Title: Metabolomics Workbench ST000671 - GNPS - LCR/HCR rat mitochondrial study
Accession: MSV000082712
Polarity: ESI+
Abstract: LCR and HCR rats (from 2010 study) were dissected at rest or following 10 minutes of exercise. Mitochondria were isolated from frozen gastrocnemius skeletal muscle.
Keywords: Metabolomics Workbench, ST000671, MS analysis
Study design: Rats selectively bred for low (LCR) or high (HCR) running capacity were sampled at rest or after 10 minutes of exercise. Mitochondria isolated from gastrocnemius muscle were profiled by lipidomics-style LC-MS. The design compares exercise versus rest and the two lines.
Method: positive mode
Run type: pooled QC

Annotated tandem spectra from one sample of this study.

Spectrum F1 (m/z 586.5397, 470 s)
313.2735(999) C19H37O3+ / 551.5023(929) C35H67O4+ loss of H2O + NH3 / 569.5162(72) C35H69O5+ loss of NH3 / 586.5407(307) C35H72NO5+ (precursor)
diacylglycerol; DG 16:0_16:0; C35H68O5; [M+NH4]+.

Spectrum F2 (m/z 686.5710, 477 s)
293.2276(75) C22H29+ / 311.2367(118) C22H31O+ / 341.3055(999) C21H41O3+ / 385.2723(176) C25H37O3+ /
651.5345(123) C43H71O4+ loss of H2O + NH3 / 669.5469(205) C43H73O5+ loss of NH3 / 686.5712(884) C43H76NO5+ (precursor)
Level 3: DG 18:0_22:6 | C43H72O5 | [M+NH4]+.

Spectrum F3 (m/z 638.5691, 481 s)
265.2527(31) / 313.2735(42) C19H37O3+ / 339.2901(999) C21H39O3+ / 341.3058(59) C21H41O3+ /
603.5328(975) C39H71O4+ loss of H2O + NH3 / 621.5428(127) C39H73O5+ loss of NH3 / 638.5672(616) C39H76NO5+ (precursor)
DG 18:1_18:1, C39H72O5, [M+NH4]+; diacylglycerol by its class-specific fragments. Chain lengths come from the fragments; sn-positions and double-bond positions are open.

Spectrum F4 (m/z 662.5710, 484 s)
203.1771(62) / 269.2242(108) / 287.2356(145) C20H31O+ / 341.3058(884) C21H41O3+ /
361.2744(190) C23H37O3+ / 627.5350(276) C41H71O4+ loss of H2O + NH3 / 645.5469(319) C41H73O5+ loss of NH3 / 645.5814(48) /
662.5688(999) C41H76NO5+ (precursor)
[M+NH4]+ of DG 18:0_20:4, C41H72O5 (rule-based lipid annotation). Chain lengths come from the fragments; sn-positions and double-bond positions are open.

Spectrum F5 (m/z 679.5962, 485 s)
59.0609(88) C2H7N2+ / 59.0673(54) / 679.6063(999) C41H79N2O5+ (precursor)
Ion formula C41H79N2O5+; adduct and structure open. This ion alone may not settle the call. Confidence 0.93.
